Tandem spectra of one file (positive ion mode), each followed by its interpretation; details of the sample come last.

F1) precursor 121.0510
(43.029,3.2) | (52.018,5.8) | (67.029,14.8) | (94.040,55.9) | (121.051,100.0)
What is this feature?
Ion formula C5H5N4+; adduct and structure open.
Peaks: 121.051 C5H5N4+ (precursor) | 94.040 C4H4N3+ (HCN lost) | 67.029 C3H3N2+ (C2H2N2 lost) | 52.018 C3H2N+ (C2H3N3 lost)

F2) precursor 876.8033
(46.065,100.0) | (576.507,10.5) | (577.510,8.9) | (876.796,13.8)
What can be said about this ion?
Ion formula C55H106NO6+; adduct and structure open. Class: Glycerolipids.

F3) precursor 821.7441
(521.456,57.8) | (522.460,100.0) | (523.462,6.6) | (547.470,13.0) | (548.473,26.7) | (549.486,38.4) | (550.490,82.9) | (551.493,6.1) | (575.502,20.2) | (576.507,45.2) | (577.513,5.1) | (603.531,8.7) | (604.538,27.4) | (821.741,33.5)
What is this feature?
Unassigned.

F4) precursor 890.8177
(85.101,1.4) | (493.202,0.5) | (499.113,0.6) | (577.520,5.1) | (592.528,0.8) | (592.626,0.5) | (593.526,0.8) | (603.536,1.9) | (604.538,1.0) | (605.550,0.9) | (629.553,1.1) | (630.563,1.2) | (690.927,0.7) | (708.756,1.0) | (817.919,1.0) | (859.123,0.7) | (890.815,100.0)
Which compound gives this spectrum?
Ion formula C56H108NO6+; adduct and structure open.
Peaks: 890.815 C56H108NO6+ (precursor) | 708.756 C47H98NO2+ | 605.550 C39H73O4+ | 603.536 C39H71O4+ | 592.528 C37H70NO4+ | 577.520 C37H69O4+ | 85.101 C6H13+

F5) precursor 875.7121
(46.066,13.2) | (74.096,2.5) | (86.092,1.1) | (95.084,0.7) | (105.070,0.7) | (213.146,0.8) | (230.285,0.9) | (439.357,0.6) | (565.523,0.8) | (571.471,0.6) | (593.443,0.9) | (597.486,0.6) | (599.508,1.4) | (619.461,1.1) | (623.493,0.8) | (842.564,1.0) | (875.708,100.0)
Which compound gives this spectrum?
Not annotated.

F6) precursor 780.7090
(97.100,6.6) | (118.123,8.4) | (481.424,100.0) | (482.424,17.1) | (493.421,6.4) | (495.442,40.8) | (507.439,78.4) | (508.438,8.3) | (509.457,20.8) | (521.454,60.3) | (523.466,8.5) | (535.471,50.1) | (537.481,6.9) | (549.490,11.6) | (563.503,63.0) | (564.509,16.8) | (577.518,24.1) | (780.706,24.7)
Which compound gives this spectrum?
triacylglycerol; TG 45:1; C48H90O6; [M+NH4]+.
Peaks: 780.706 C48H94NO6+ (precursor) | 577.518 C37H69O4+ | 563.503 C36H67O4+ | 535.471 C34H63O4+ | 521.454 C33H61O4+ | 509.457 C32H61O4+ | 507.439 C32H59O4+ | 481.424 C30H57O4+ | 118.123 C6H16NO+ | 97.100 C7H13+

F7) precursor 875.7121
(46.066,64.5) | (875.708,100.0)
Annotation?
Unassigned.

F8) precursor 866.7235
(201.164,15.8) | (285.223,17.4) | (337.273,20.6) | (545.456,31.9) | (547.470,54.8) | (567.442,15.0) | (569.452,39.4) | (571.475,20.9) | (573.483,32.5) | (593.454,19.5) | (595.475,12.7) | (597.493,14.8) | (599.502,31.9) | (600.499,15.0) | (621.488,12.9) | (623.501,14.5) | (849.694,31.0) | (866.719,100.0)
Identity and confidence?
Ion formula C55H96NO6+; adduct and structure open. Class: Glycerolipids.
Peaks: 866.719 C55H96NO6+ (precursor) | 849.694 C55H93O6+ (NH3 lost) | 623.501 C41H67O4+ | 621.488 C41H65O4+ | 600.499 C38H66NO4+ | 599.502 C39H67O4+ | 593.454 C39H61O4+ | 567.442 C37H59O4+ | 547.470 C35H63O4+ | 545.456 C35H61O4+ | 337.273 C21H37O3+ | 201.164 C15H21+

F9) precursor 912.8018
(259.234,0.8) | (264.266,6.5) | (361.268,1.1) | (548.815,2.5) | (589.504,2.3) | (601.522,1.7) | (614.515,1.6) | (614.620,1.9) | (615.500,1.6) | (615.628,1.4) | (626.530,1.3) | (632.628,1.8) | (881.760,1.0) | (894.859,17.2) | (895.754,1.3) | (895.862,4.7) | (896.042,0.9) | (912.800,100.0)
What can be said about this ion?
No annotation.

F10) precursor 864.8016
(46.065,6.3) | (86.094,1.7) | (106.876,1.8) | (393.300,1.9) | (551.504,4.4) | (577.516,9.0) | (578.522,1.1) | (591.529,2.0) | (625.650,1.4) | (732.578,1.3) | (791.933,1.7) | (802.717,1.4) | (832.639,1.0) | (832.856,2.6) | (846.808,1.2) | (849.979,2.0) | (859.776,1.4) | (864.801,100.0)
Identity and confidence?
Ion formula C54H106NO6+; adduct and structure open. Class: Glycerolipids.
Peaks: 864.801 C54H106NO6+ (precursor) | 625.650 C41H85O3+ | 577.516 C37H69O4+ | 551.504 C35H67O4+ | 393.300 C24H41O4+

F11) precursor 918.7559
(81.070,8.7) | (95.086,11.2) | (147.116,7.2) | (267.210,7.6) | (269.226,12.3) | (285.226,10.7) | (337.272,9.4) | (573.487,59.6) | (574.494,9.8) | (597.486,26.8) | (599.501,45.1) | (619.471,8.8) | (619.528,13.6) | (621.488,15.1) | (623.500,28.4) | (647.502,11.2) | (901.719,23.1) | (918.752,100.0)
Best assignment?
Ion formula C59H100NO6+; adduct and structure open. Class: Glycerolipids.
Peaks: 918.752 C59H100NO6+ (precursor) | 647.502 C43H67O4+ | 623.500 C41H67O4+ | 621.488 C41H65O4+ | 619.528 C39H71O5+ | 619.471 C41H63O4+ | 599.501 C39H67O4+ | 597.486 C39H65O4+ | 574.494 C37H66O4+• | 573.487 C37H65O4+ | 337.272 C21H37O3+ | 269.226 C20H29+ | 267.210 C20H27+ | 147.116 C11H15+ | 95.086 C7H11+ | 81.070 C6H9+

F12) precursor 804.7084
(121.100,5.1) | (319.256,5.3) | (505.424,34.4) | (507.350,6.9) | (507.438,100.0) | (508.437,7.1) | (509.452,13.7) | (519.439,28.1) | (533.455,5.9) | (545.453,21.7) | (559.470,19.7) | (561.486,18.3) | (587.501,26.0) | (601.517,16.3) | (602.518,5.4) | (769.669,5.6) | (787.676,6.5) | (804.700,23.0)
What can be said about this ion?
[M+NH4]+ of TG 47:3, C50H90O6 (rule-based lipid annotation). Only the total of carbons and double bonds is known.
Peaks: 804.700 C50H94NO6+ (precursor) | 769.669 C50H89O5+ (H2O + NH3 lost) | 601.517 C39H69O4+ | 587.501 C38H67O4+ | 561.486 C36H65O4+ | 559.470 C36H63O4+ | 533.455 C34H61O4+ | 519.439 C33H59O4+ | 508.437 C31H58NO4+ | 507.438 C32H59O4+ | 505.424 C32H57O4+ | 121.100 C9H13+

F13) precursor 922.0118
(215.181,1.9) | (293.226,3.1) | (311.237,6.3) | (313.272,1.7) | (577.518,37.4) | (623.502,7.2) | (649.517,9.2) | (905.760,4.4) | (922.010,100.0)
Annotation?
No annotation.

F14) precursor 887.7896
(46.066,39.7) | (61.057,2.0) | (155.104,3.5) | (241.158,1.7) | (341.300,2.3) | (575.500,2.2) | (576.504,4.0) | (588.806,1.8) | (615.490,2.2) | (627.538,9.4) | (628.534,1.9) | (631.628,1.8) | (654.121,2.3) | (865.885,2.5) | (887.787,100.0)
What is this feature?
No confident match or formula.

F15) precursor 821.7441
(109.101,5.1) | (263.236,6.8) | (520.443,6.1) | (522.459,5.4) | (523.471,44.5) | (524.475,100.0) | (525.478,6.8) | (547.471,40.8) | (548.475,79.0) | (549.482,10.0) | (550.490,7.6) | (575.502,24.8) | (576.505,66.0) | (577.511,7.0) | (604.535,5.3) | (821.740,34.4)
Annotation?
Not annotated.

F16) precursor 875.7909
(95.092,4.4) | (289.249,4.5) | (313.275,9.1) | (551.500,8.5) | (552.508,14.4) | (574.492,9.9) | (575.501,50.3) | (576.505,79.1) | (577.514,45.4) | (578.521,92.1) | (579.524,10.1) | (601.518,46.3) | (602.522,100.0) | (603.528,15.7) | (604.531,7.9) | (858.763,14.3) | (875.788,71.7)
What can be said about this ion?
No annotation.

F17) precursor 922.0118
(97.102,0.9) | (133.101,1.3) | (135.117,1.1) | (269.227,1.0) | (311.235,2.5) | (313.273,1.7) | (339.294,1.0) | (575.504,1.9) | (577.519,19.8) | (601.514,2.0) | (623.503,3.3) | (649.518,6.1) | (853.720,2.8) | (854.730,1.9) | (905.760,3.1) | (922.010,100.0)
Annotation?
No annotation.

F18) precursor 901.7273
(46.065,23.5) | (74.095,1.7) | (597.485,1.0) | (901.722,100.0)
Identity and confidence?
Unassigned.

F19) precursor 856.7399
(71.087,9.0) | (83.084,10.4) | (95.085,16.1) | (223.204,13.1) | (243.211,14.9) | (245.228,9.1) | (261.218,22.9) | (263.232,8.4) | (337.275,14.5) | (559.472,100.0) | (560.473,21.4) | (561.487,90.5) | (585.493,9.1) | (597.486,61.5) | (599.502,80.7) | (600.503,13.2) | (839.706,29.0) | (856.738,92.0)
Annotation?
triacylglycerol; TG 51:5; C54H94O6; [M+NH4]+.
Peaks: 856.738 C54H98NO6+ (precursor) | 599.502 C39H67O4+ | 597.486 C39H65O4+ | 561.487 C36H65O4+ | 559.472 C36H63O4+ | 337.275 C24H35N+• | 243.211 C18H27+ | 95.085 C7H11+

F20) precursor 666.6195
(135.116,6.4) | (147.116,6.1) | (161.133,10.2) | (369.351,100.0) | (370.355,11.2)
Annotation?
Lipid: CE 18:2 (C45H76O2, [M+NH4]+). The chain is known only by its carbons and double bonds.
Peaks: 369.351 C27H45+ | 161.133 C12H17+ | 135.116 C10H15+

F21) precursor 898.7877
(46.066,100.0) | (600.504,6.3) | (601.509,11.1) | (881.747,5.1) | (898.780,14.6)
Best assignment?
Ion formula C57H104NO6+; adduct and structure open. Class: Glycerolipids.

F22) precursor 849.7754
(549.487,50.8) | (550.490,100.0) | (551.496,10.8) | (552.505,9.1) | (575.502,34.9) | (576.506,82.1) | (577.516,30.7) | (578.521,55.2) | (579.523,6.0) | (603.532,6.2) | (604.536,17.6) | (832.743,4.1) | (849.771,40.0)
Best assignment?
No annotation.

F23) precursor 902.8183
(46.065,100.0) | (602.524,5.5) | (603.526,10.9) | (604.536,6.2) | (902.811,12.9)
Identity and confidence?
Ion formula C57H108NO6+; adduct and structure open. Class: Glycerolipids.

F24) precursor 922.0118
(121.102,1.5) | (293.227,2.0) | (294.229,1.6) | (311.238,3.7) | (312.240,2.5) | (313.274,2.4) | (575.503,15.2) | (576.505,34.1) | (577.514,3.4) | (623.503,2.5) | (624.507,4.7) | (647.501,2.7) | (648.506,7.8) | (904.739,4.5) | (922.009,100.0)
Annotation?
Unassigned.

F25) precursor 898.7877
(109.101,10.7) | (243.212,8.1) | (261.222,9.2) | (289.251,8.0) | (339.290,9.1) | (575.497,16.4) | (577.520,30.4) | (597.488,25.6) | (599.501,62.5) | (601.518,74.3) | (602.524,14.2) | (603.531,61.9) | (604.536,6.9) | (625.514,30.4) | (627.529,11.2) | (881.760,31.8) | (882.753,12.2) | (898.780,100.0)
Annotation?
Ion formula C57H104NO6+; adduct and structure open. Class: Glycerolipids.
Peaks: 898.780 C57H104NO6+ (precursor) | 882.753 C56H100NO6+ (CH4 lost) | 881.760 C57H101O6+ (NH3 lost) | 601.518 C39H69O4+ | 599.501 C39H67O4+ | 597.488 C39H65O4+ | 339.290 C21H39O3+ | 289.251 C20H33O+ | 261.222 C18H29O+ | 109.101 C8H13+

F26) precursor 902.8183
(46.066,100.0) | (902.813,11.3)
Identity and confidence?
Ion formula C57H108NO6+; adduct and structure open. Class: Glycerolipids.

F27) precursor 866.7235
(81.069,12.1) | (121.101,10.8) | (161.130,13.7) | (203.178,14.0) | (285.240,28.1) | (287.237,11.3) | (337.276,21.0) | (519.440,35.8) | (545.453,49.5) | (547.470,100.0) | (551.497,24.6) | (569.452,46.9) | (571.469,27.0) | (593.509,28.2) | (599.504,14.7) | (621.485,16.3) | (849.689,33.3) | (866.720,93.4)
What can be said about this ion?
Formula only (level 4): ion C55H96NO6+; adduct uncertain.
Peaks: 866.720 C55H96NO6+ (precursor) | 621.485 C41H65O4+ | 599.504 C39H67O4+ | 571.469 C37H63O4+ | 547.470 C35H63O4+ | 519.440 C33H59O4+ | 337.276 C24H35N+• | 287.237 C20H31O+ | 203.178 C15H23+ | 121.101 C9H13+ | 81.069 C6H9+

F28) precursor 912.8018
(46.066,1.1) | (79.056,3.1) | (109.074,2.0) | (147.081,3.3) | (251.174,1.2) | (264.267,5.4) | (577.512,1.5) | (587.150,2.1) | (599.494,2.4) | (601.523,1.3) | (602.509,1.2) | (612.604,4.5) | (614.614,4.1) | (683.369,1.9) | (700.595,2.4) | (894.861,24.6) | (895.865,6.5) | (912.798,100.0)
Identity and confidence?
Unknown.

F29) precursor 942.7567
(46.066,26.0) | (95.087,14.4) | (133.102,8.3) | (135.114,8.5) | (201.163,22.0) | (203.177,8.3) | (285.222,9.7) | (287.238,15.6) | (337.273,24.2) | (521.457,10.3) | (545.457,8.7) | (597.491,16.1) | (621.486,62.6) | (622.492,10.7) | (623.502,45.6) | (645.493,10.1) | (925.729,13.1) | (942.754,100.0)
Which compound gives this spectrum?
Ion formula C61H100NO6+; adduct and structure open. Class: Glycerolipids.
Peaks: 942.754 C61H100NO6+ (precursor) | 925.729 C61H97O6+ (NH3 lost) | 645.493 C39H67NO6+• | 623.502 C41H67O4+ | 621.486 C41H65O4+ | 597.491 C42H63NO+• | 545.457 C35H61O4+ | 521.457 C33H61O4+ | 337.273 C21H37O3+ | 285.222 C20H29O+ | 201.163 C15H21+ | 133.102 C10H13+

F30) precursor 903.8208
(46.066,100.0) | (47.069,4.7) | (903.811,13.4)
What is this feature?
No confident match or formula.

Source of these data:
Source: Homo sapiens
Acquired on: 6545 Q-TOF LC/MS
Dose: 25 uL injection
Study: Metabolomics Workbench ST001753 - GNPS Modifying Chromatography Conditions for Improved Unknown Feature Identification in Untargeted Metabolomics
Tags: GNPS
